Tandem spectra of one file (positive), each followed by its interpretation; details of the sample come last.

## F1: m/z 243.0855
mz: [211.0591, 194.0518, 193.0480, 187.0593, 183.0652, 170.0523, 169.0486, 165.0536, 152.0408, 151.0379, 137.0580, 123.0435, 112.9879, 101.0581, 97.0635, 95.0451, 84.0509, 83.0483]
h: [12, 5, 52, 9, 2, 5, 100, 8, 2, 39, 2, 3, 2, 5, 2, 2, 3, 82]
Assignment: C11H15O6+; most likely C11H14O6 as [M+H]+. No structure assigned. Elutes at 73 s.
Fragment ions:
m/z 83.0483 C5H7O+
m/z 151.0379 C8H7O3+ (C3H8O3 lost)
m/z 165.0536 C9H9O3+ (C2H6O3 lost)
m/z 169.0486 C8H9O4+ (C3H6O2 lost)
m/z 187.0593 C8H11O5+ (C3H4O lost)
m/z 193.0480 C10H9O4+ (CH6O2 lost)
m/z 211.0591 C10H11O5+ (CH4O lost)

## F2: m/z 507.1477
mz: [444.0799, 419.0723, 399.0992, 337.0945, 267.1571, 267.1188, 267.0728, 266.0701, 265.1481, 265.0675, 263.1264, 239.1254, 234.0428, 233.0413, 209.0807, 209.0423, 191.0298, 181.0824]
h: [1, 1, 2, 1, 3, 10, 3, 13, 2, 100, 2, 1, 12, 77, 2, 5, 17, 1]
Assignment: Composition C22H28NaO12+; not identified further. Elutes at 74 s.
Fragment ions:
m/z 191.0298 C8H8NaO4+
m/z 233.0413 C10H10NaO5+
m/z 265.0675 C11H14NaO6+
m/z 267.1188 C12H20NaO5+

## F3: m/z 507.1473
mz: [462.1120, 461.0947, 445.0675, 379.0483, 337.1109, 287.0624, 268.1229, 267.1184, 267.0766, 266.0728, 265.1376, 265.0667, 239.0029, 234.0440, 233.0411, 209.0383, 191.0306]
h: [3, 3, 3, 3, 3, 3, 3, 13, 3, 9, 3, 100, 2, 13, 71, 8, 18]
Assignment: Composition C22H28NaO12+; not identified further. Elutes at 75 s.
Fragment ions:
m/z 191.0306 C8H8NaO4+
m/z 233.0411 C10H10NaO5+
m/z 265.0667 C11H14NaO6+

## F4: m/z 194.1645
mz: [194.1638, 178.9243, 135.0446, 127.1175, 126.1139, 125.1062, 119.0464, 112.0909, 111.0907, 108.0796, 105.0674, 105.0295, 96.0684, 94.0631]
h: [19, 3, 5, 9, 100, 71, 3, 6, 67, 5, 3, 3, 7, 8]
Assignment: Composition C11H20N3+; not identified further. Elutes at 82 s.
Fragment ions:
m/z 108.0796 C7H10N+ (C4H10N2 lost)
m/z 111.0907 C6H11N2+ (C5H9N lost)
m/z 125.1062 C7H13N2+ (C4H7N lost)
m/z 194.1638 C11H20N3+ precursor

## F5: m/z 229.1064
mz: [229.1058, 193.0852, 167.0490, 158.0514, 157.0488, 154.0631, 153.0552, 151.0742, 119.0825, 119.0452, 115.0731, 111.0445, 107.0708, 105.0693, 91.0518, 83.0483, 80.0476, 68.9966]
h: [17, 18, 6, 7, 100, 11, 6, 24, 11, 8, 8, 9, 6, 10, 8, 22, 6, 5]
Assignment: C11H17O5+; most likely C11H16O5 as [M+H]+. No structure assigned. Elutes at 157 s.
Ranked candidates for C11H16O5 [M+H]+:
15% CCC(C)(O)c1oc(=O)cc(OC)c1CO (in silico)
85% other
Fragment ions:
m/z 68.9966 C3HO2+
m/z 83.0483 C5H7O+
m/z 105.0693 C8H9+
m/z 107.0708 C4H11O3+
m/z 111.0445 C6H7O2+
m/z 151.0742 C9H11O2+ (C2H6O3 lost)
m/z 153.0552 C8H9O3+ (C3H8O2 lost)
m/z 157.0488 C7H9O4+ (C4H8O lost)
m/z 193.0852 C11H13O3+ (2 H2O lost)
m/z 229.1058 C11H17O5+ precursor

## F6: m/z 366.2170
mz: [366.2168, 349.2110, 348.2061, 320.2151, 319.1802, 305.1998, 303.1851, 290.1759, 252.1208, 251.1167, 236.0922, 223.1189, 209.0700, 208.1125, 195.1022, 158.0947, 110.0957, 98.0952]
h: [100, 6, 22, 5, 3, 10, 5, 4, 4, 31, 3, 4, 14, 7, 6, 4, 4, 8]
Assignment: C22H28N3O2+; most likely C22H27N3O2 as [M+H]+. No structure assigned. Elutes at 159 s.
Fragment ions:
m/z 98.0952 C6H12N+
m/z 110.0957 C7H12N+
m/z 158.0947 C11H12N+
m/z 208.1125 C15H14N+
m/z 209.0700 C13H9N2O+
m/z 251.1167 C16H15N2O+
m/z 303.1851 C21H23N2+ (CH5NO2 lost)
m/z 305.1998 C21H25N2+ (CH3NO2 lost)
m/z 319.1802 C21H23N2O+ (CH5NO lost)
m/z 348.2061 C22H26N3O+ (H2O lost)
m/z 366.2168 C22H28N3O2+ precursor

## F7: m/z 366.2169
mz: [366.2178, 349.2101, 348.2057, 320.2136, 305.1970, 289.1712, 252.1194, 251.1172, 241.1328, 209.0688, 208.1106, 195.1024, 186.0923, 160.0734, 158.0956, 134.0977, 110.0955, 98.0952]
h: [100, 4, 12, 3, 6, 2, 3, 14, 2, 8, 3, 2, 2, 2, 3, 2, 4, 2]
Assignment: C22H28N3O2+; most likely C22H27N3O2 as [M+H]+. No structure assigned. Elutes at 163 s.
Fragment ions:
m/z 98.0952 C6H12N+
m/z 110.0955 C7H12N+
m/z 158.0956 C11H12N+
m/z 186.0923 C12H12NO+
m/z 208.1106 C15H14N+
m/z 209.0688 C13H9N2O+
m/z 241.1328 C15H17N2O+
m/z 251.1172 C16H15N2O+
m/z 289.1712 C20H21N2+ (C2H7NO2 lost)
m/z 320.2136 C21H26N3+ (CH2O2 lost)
m/z 348.2057 C22H26N3O+ (H2O lost)
m/z 366.2178 C22H28N3O2+ precursor

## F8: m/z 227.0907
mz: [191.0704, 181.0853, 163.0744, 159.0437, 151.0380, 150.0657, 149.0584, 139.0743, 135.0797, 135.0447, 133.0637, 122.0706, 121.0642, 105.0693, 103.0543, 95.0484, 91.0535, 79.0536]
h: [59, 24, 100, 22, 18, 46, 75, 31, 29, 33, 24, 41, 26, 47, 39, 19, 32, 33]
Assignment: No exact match. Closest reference: 6-hydroxy-8-methoxy-3-methyl-3,4-dihydroisocoumarin, COc1cc(O)cc2c1C(=O)OC(C)C2 ([M+H]+ 209.0808), shifted by +18.0106 (+H2O). Ion formula C11H15O5+. The scaffold is a hypothesis. Elutes at 164 s.
Fragment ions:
m/z 79.0536 C6H7+
m/z 91.0535 C7H7+
m/z 95.0484 C6H7O+
m/z 103.0543 C8H7+
m/z 105.0693 C8H9+
m/z 121.0642 C8H9O+
m/z 133.0637 C9H9O+ (C2H6O4 lost)
m/z 135.0447 C8H7O2+ (C3H8O3 lost)
m/z 135.0797 C9H11O+ (C2H4O4 lost)
m/z 139.0743 C8H11O2+ (C3H4O3 lost)
m/z 149.0584 C9H9O2+ (C2H6O3 lost)
m/z 151.0380 C8H7O3+ (C3H8O2 lost)
m/z 159.0437 C10H7O2+ (CH8O3 lost)
m/z 163.0744 C10H11O2+ (CH2O2 + H2O lost)
m/z 181.0853 C10H13O3+ (CH2O2 lost)
m/z 191.0704 C11H11O3+ (2 H2O lost)

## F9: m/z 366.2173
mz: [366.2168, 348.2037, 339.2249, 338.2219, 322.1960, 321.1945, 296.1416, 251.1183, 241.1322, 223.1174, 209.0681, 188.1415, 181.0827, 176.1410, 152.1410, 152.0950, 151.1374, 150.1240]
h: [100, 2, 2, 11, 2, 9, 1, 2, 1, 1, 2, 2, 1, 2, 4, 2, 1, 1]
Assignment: C22H28N3O2+; most likely C22H27N3O2 as [M+H]+. No structure assigned. Elutes at 167 s.
Fragment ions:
m/z 150.1240 C5H16N3O2+
m/z 188.1415 C13H18N+
m/z 241.1322 C15H17N2O+
m/z 251.1183 C16H15N2O+
m/z 321.1945 C21H25N2O+ (CH3NO lost)
m/z 338.2219 C21H28N3O+ (CO lost)
m/z 348.2037 C22H26N3O+ (H2O lost)
m/z 366.2168 C22H28N3O2+ precursor

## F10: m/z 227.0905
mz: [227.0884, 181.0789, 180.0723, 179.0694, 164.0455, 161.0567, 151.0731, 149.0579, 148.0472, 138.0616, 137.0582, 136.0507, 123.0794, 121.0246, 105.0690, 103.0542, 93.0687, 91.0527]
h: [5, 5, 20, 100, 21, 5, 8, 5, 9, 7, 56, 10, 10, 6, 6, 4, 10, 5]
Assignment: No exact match. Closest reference: 2-(2-acetyl-3-hydroxy-5-methoxyphenyl)acetic acid, COc1cc(O)c(C(C)=O)c(CC(=O)O)c1 ([M+H]+ 225.0757), shifted by +2.0157 (+H2). Formula C11H14O5, [M+H]+. Reads as two more hydrogens (a reduced form). Treat the relationship as a lead only. Elutes at 170 s.
Fragment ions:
m/z 91.0527 C7H7+
m/z 93.0687 C7H9+
m/z 103.0542 C8H7+
m/z 105.0690 C8H9+
m/z 123.0794 C8H11O+
m/z 137.0582 C8H9O2+ (C3H6O3 lost)
m/z 179.0694 C10H11O3+ (CH4O2 lost)
m/z 227.0884 C11H15O5+ precursor

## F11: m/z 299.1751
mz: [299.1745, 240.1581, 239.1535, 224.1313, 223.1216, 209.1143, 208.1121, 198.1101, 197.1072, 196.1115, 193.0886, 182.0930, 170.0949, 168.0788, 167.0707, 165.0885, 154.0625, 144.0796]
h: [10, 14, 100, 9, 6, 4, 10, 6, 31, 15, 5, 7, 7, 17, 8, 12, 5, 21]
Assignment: C18H22N2O2, [M+H]+: Roquefortine A or an isomer (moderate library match). CC(=O)OC1C(C)CN(C)C2Cc3c[nH]c4cccc(c34)C12. Elutes at 170 s.
Fragment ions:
m/z 144.0796 C10H10N+
m/z 170.0949 C12H12N+
m/z 196.1115 C14H14N+
m/z 197.1072 C13H13N2+
m/z 208.1121 C15H14N+ (C3H9NO2 lost)
m/z 223.1216 C15H15N2+ (C3H8O2 lost)
m/z 239.1535 C16H19N2+ (C2H4O2 lost)
m/z 299.1745 C18H23N2O2+ precursor

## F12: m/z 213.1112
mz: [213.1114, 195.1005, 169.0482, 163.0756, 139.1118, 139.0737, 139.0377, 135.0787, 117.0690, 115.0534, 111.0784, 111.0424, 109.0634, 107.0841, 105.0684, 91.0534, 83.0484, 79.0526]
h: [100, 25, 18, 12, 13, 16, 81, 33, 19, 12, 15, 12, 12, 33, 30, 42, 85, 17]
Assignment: C11H17O4+; most likely C11H16O4 as [M+H]+. No structure assigned. Elutes at 178 s.
Fragment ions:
m/z 83.0484 C5H7O+
m/z 91.0534 C7H7+
m/z 105.0684 C8H9+
m/z 107.0841 C8H11+
m/z 109.0634 C7H9O+
m/z 111.0424 C6H7O2+
m/z 115.0534 C9H7+ (C2H10O4 lost)
m/z 117.0690 C9H9+ (C2H8O4 lost)
m/z 139.0377 C7H7O3+ (C4H10O lost)
m/z 139.0737 C8H11O2+ (C3H6O2 lost)
m/z 139.1118 C9H15O+ (C2H2O3 lost)
m/z 163.0756 C10H11O2+ (CH6O2 lost)
m/z 169.0482 C8H9O4+ (C3H8 lost)
m/z 195.1005 C11H15O3+ (H2O lost)
m/z 213.1114 C11H17O4+ precursor

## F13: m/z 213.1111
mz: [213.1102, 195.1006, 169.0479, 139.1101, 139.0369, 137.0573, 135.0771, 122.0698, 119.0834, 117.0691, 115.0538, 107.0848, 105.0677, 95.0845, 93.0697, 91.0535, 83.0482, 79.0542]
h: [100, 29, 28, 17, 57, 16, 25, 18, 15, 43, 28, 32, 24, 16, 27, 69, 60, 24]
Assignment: Composition C11H17O4+; not identified further. Elutes at 182 s.
Fragment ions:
m/z 79.0542 C6H7+
m/z 83.0482 C5H7O+
m/z 91.0535 C7H7+
m/z 93.0697 C7H9+
m/z 95.0845 C7H11+
m/z 107.0848 C8H11+
m/z 115.0538 C9H7+ (C2H10O4 lost)
m/z 117.0691 C9H9+ (C2H8O4 lost)
m/z 139.1101 C9H15O+ (C2H2O3 lost)
m/z 169.0479 C8H9O4+ (C3H8 lost)
m/z 195.1006 C11H15O3+ (H2O lost)
m/z 213.1102 C11H17O4+ precursor

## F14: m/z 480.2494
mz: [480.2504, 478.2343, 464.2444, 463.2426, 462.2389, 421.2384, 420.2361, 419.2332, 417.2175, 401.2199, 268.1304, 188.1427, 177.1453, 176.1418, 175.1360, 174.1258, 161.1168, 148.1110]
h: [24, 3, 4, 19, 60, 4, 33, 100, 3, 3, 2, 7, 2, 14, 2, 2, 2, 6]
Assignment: C27H34N3O5+; most likely C27H33N3O5 as [M+H]+. No structure assigned. Elutes at 185 s.
Fragment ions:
m/z 148.1110 C10H14N+
m/z 176.1418 C12H18N+
m/z 188.1427 C13H18N+
m/z 419.2332 C26H31N2O3+ (CH3NO2 lost)
m/z 462.2389 C27H32N3O4+ (H2O lost)
m/z 480.2504 C27H34N3O5+ precursor

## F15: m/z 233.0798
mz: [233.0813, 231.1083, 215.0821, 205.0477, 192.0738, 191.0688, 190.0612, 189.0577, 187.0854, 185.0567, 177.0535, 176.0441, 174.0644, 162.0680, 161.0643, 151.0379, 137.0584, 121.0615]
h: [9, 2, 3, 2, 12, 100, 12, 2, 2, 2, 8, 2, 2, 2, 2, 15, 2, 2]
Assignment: C13H13O4+; most likely C13H12O4 as [M+H]+. No structure assigned. Elutes at 185 s.
Ranked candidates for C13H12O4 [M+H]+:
22% Aloesone, CC(=O)Cc1cc(=O)c2c(C)cc(O)cc2o1
6% 2-acetonyl-5-hydroxy-7-methyl chromone, CC(=O)Cc1cc(=O)c2c(O)cc(C)cc2o1
72% other
Fragment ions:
m/z 151.0379 C8H7O3+ (C5H6O lost)
m/z 177.0535 C10H9O3+ (C3H4O lost)
m/z 191.0688 C11H11O3+ (C2H2O lost)
m/z 233.0813 C13H13O4+ precursor

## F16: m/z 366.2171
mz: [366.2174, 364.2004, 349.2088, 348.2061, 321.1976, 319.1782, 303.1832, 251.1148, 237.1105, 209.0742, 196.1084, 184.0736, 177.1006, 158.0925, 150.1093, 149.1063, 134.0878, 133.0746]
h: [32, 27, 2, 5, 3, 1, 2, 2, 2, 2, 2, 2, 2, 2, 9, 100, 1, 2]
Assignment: C22H28N3O2+; most likely C22H27N3O2 as [M+H]+. No structure assigned. Elutes at 186 s.
Fragment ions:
m/z 149.1063 C9H13N2+
m/z 348.2061 C22H26N3O+ (H2O lost)
m/z 366.2174 C22H28N3O2+ precursor

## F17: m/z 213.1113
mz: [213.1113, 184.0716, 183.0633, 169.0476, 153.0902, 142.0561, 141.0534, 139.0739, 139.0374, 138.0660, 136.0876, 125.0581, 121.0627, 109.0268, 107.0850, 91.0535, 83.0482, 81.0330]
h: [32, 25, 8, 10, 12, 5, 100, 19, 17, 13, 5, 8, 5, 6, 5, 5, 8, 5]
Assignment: C11H17O4+; most likely C11H16O4 as [M+H]+. No structure assigned. Likely class: Pyrans. Elutes at 187 s.
Ranked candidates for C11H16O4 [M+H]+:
8% CCC(C)(O)c1cc(OC)c(C)c(=O)o1 (in silico)
3% CCC(C)(O)c1oc(=O)cc(OC)c1C (in silico)
89% other
Fragment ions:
m/z 81.0330 C5H5O+
m/z 83.0482 C5H7O+
m/z 91.0535 C7H7+
m/z 107.0850 C8H11+
m/z 125.0581 C7H9O2+ (C4H8O2 lost)
m/z 139.0374 C7H7O3+ (C4H10O lost)
m/z 139.0739 C8H11O2+ (C3H6O2 lost)
m/z 141.0534 C7H9O3+ (C4H8O lost)
m/z 153.0902 C9H13O2+ (C2H4O2 lost)
m/z 183.0633 C9H11O4+ (C2H6 lost)
m/z 213.1113 C11H17O4+ precursor

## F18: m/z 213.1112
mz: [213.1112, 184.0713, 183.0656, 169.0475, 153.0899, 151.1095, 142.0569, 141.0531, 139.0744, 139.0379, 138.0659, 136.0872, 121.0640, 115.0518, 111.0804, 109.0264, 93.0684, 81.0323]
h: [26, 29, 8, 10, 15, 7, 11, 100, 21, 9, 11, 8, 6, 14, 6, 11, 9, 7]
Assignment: C11H17O4+; most likely C11H16O4 as [M+H]+. No structure assigned. Likely class: Pyrans. Elutes at 189 s.
Ranked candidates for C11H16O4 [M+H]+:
8% CCC(C)(O)c1cc(OC)c(C)c(=O)o1 (in silico)
3% CCC(C)(O)c1oc(=O)cc(OC)c1C (in silico)
89% other
Fragment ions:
m/z 81.0323 C5H5O+
m/z 93.0684 C7H9+
m/z 111.0804 C7H11O+
m/z 121.0640 C8H9O+ (C3H8O3 lost)
m/z 139.0379 C7H7O3+ (C4H10O lost)
m/z 139.0744 C8H11O2+ (C3H6O2 lost)
m/z 141.0531 C7H9O3+ (C4H8O lost)
m/z 153.0899 C9H13O2+ (C2H4O2 lost)
m/z 183.0656 C9H11O4+ (C2H6 lost)
m/z 213.1112 C11H17O4+ precursor

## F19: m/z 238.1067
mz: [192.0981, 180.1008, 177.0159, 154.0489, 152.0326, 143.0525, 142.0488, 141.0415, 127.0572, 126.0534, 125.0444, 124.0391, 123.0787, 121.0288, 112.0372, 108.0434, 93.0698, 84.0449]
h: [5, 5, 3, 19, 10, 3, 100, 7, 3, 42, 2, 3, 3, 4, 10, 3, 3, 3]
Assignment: C12H16NO4+; most likely C12H15NO4 as [M+H]+. No structure assigned. Elutes at 189 s.
Ranked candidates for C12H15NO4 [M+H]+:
21% Isoflavipucine, Cc1cc2c(c(O)n1)OC(C(=O)CC(C)C)O2
12% CC1=CC(=O)C2(OC2C(=O)CC(C)C)C(=O)N1
67% other
Fragment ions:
m/z 126.0534 C6H8NO2+
m/z 142.0488 C6H8NO3+ (C6H8O lost)
m/z 152.0326 C7H6NO3+ (C5H10O lost)
m/z 154.0489 C7H8NO3+ (C5H8O lost)
m/z 180.1008 C10H14NO2+ (C2H2O2 lost)

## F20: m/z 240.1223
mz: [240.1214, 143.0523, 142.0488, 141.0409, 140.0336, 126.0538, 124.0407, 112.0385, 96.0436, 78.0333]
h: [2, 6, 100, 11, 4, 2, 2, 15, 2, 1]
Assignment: [M+H]+, C12H17NO4, Cc1cc2c(c(=O)[nH]1)OC(C(O)CC(C)C)O2, Dihydroisoflavipucine [level 2]. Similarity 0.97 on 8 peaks. Elutes at 193 s.
Fragment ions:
m/z 78.0333 C5H4N+
m/z 96.0436 C5H6NO+
m/z 112.0385 C5H6NO2+
m/z 126.0538 C6H8NO2+
m/z 140.0336 C6H6NO3+
m/z 142.0488 C6H8NO3+ (C6H10O lost)
m/z 240.1214 C12H18NO4+ precursor

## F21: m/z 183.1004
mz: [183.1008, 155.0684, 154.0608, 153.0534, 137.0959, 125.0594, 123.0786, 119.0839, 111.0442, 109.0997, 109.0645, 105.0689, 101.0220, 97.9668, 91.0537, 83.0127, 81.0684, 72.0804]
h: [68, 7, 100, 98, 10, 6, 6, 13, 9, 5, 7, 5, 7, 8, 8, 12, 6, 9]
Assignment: C10H15O3+; most likely C10H14O3 as [M+H]+. No structure assigned. Elutes at 201 s.
Ranked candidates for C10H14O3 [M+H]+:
30% Germicidin C, CCC(C)c1cc(O)c(C)c(=O)o1
10% 4-hydroxy-3,6-dimethyl-5-propylpyran-2-one, CCCc1c(C)oc(=O)c(C)c1O
60% other
Fragment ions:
m/z 81.0684 C6H9+
m/z 83.0127 C4H3O2+
m/z 91.0537 C7H7+ (C3H8O3 lost)
m/z 101.0220 C4H5O3+ (C6H10 lost)
m/z 105.0689 C8H9+ (C2H6O3 lost)
m/z 109.0645 C7H9O+ (C3H6O2 lost)
m/z 109.0997 C8H13+ (C2H2O3 lost)
m/z 111.0442 C6H7O2+ (C4H8O lost)
m/z 119.0839 C9H11+ (CH2O2 + H2O lost)
m/z 125.0594 C7H9O2+ (C3H6O lost)
m/z 137.0959 C9H13O+ (CH2O2 lost)
m/z 153.0534 C8H9O3+ (C2H6 lost)
m/z 183.1008 C10H15O3+ precursor

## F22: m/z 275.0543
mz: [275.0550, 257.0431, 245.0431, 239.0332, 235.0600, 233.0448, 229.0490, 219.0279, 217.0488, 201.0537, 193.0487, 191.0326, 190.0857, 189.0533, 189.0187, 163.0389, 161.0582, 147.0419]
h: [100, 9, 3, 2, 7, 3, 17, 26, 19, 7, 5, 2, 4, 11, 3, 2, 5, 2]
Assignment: C14H11O6+; most likely C14H10O6 as [M+H]+. No structure assigned. Elutes at 207 s.
Ranked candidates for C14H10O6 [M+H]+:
22% Parasperone A, O=c1cc(CO)oc2cc3cc(O)cc(O)c3c(O)c12
78% other
Fragment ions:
m/z 161.0582 C10H9O2+
m/z 163.0389 C9H7O3+
m/z 189.0533 C11H9O3+ (C3H2O3 lost)
m/z 191.0326 C10H7O4+ (C4H4O2 lost)
m/z 193.0487 C10H9O4+ (C4H2O2 lost)
m/z 201.0537 C12H9O3+ (C2H2O3 lost)
m/z 217.0488 C12H9O4+ (C2H2O2 lost)
m/z 219.0279 C11H7O5+ (C3H4O lost)
m/z 229.0490 C13H9O4+ (CH2O2 lost)
m/z 233.0448 C12H9O5+ (C2H2O lost)
m/z 245.0431 C13H9O5+ (CH2O lost)
m/z 257.0431 C14H9O5+ (H2O lost)
m/z 275.0550 C14H11O6+ precursor

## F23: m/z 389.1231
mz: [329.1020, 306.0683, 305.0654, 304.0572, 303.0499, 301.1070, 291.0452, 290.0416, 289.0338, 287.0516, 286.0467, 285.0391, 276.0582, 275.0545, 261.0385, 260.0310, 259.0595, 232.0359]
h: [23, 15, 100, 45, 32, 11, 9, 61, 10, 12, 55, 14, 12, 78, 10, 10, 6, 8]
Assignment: C20H21O8+; most likely C20H20O8 as [M+H]+. No structure assigned. Elutes at 213 s.
Ranked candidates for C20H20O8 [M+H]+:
14% COc1c(O)c2c3c(c(O)cc(C)c3c1O)C(=O)C(O)(C(C)(C)C(C)=O)C2=O
14% Isomer of aurantionone, COc1c(O)c2c3c(c(C)cc(O)c3c1O)C(=O)C(O)(C(C)(C)C(C)=O)C2=O
4% peniciherqueinone, COc1c(O)c2c3c(c1O)C(=O)C1(O)C(=C3C(C)=C(O)C2=O)OC(C)C1(C)C
68% other
Fragment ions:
m/z 259.0595 C14H11O5+
m/z 261.0385 C13H9O6+
m/z 275.0545 C14H11O6+
m/z 285.0391 C15H9O6+
m/z 289.0338 C14H9O7+
m/z 301.1070 C17H17O5+ (C3H4O3 lost)
m/z 303.0499 C15H11O7+ (C5H10O lost)
m/z 305.0654 C15H13O7+ (C5H8O lost)
m/z 329.1020 C18H17O6+ (C2H4O2 lost)

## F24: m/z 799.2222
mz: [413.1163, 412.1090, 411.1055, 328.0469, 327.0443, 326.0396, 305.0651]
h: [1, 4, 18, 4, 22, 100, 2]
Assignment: Composition C40H40NaO16+; not identified further. Elutes at 213 s.
Ranked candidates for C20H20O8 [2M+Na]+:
6% Isomer of aurantionone, COc1c(O)c2c3c(c(C)cc(O)c3c1O)C(=O)C(O)(C(C)(C)C(C)=O)C2=O
4% COc1c(O)c2c3c(c(O)cc(C)c3c1O)C(=O)C(O)(C(C)(C)C(C)=O)C2=O
90% other

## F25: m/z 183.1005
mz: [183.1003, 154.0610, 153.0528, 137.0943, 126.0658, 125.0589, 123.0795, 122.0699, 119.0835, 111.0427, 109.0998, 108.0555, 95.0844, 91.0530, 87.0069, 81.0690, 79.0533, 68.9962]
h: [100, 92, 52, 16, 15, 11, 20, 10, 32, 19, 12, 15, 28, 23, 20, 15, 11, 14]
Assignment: C10H15O3+; most likely C10H14O3 as [M+H]+. No structure assigned. Elutes at 217 s.
Ranked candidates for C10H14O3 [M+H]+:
30% Germicidin C, CCC(C)c1cc(O)c(C)c(=O)o1
10% 4-hydroxy-3,6-dimethyl-5-propylpyran-2-one, CCCc1c(C)oc(=O)c(C)c1O
60% other
Fragment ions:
m/z 68.9962 C3HO2+
m/z 79.0533 C6H7+
m/z 81.0690 C6H9+
m/z 87.0069 C3H3O3+ (C7H12 lost)
m/z 91.0530 C7H7+ (C3H8O3 lost)
m/z 95.0844 C7H11+ (C3H4O3 lost)
m/z 109.0998 C8H13+ (C2H2O3 lost)
m/z 111.0427 C6H7O2+ (C4H8O lost)
m/z 123.0795 C8H11O+ (C2H4O2 lost)
m/z 125.0589 C7H9O2+ (C3H6O lost)
m/z 183.1003 C10H15O3+ precursor

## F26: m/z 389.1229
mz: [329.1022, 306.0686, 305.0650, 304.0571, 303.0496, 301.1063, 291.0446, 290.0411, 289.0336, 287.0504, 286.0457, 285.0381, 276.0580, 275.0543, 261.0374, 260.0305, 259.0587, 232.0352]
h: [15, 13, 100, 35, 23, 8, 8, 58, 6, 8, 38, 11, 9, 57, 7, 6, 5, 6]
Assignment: C20H21O8+; most likely C20H20O8 as [M+H]+. No structure assigned. Elutes at 217 s.
Ranked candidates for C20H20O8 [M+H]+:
14% COc1c(O)c2c3c(c(O)cc(C)c3c1O)C(=O)C(O)(C(C)(C)C(C)=O)C2=O
14% Isomer of aurantionone, COc1c(O)c2c3c(c(C)cc(O)c3c1O)C(=O)C(O)(C(C)(C)C(C)=O)C2=O
4% peniciherqueinone, COc1c(O)c2c3c(c1O)C(=O)C1(O)C(=C3C(C)=C(O)C2=O)OC(C)C1(C)C
68% other
Fragment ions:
m/z 259.0587 C14H11O5+
m/z 261.0374 C13H9O6+
m/z 275.0543 C14H11O6+
m/z 285.0381 C15H9O6+
m/z 289.0336 C14H9O7+
m/z 301.1063 C17H17O5+ (C3H4O3 lost)
m/z 303.0496 C15H11O7+ (C5H10O lost)
m/z 305.0650 C15H13O7+ (C5H8O lost)
m/z 329.1022 C18H17O6+ (C2H4O2 lost)

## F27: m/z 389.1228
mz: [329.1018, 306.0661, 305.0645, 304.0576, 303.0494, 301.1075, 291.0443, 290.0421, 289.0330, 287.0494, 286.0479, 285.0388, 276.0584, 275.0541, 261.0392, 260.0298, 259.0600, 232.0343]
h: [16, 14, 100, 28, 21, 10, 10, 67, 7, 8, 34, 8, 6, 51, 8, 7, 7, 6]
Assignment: C20H21O8+; most likely C20H20O8 as [M+H]+. No structure assigned. Elutes at 219 s.
Ranked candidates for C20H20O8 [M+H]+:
14% COc1c(O)c2c3c(c(O)cc(C)c3c1O)C(=O)C(O)(C(C)(C)C(C)=O)C2=O
14% Isomer of aurantionone, COc1c(O)c2c3c(c(C)cc(O)c3c1O)C(=O)C(O)(C(C)(C)C(C)=O)C2=O
4% peniciherqueinone, COc1c(O)c2c3c(c1O)C(=O)C1(O)C(=C3C(C)=C(O)C2=O)OC(C)C1(C)C
68% other
Fragment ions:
m/z 259.0600 C14H11O5+
m/z 261.0392 C13H9O6+
m/z 275.0541 C14H11O6+
m/z 285.0388 C15H9O6+
m/z 289.0330 C14H9O7+
m/z 301.1075 C17H17O5+ (C3H4O3 lost)
m/z 303.0494 C15H11O7+ (C5H10O lost)
m/z 305.0645 C15H13O7+ (C5H8O lost)
m/z 329.1018 C18H17O6+ (C2H4O2 lost)

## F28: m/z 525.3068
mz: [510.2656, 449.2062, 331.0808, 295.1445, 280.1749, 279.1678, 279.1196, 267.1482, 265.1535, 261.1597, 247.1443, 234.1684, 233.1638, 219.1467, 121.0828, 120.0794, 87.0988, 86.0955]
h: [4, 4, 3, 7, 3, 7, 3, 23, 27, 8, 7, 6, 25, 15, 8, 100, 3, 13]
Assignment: C29H41N4O5+; most likely C29H40N4O5 as [M+H]+. No structure assigned. Likely class: Polypeptides. Elutes at 226 s.
Fragment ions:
m/z 86.0955 C5H12N+
m/z 120.0794 C8H10N+
m/z 233.1638 C14H21N2O+
m/z 247.1443 C14H19N2O2+
m/z 261.1597 C15H21N2O2+
m/z 265.1535 C14H21N2O3+
m/z 267.1482 C17H19N2O+
m/z 295.1445 C18H19N2O2+

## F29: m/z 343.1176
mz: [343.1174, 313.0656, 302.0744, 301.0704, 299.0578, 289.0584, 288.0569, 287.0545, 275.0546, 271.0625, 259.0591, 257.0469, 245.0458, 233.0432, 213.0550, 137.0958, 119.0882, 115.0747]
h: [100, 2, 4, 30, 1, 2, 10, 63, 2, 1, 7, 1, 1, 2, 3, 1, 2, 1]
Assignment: C19H19O6+; most likely C19H18O6 as [M+H]+. No structure assigned. Elutes at 237 s.
Ranked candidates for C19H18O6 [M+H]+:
19% C=CC(C)(C)c1c(O)c2c3c(c(O)cc(C)c3c1O)C(O)=C(O)C2=O
7% 1,4,6-Trihydroxy-5-methoxy-7-prenylxanthone, COc1c(O)c(CC=C(C)C)cc2c(=O)c3c(O)ccc(O)c3oc12
7% Umbilicaxanthone A, COc1cc(CC=C(C)C)c(O)c2c(=O)c3cc(O)cc(O)c3oc12
67% other
Fragment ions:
m/z 213.0550 C13H9O3+
m/z 259.0591 C14H11O5+ (C5H8O lost)
m/z 287.0545 C15H11O6+ (C4H8 lost)
m/z 301.0704 C16H13O6+ (C3H6 lost)
m/z 343.1174 C19H19O6+ precursor

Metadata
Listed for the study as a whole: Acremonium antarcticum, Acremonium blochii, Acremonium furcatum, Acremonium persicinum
MS platform: impact HD
Preparation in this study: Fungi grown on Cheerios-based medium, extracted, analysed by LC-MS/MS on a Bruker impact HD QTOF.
Medium: Cheerios-based medium
Method: LC-MS/MS, Bruker impact HD
Data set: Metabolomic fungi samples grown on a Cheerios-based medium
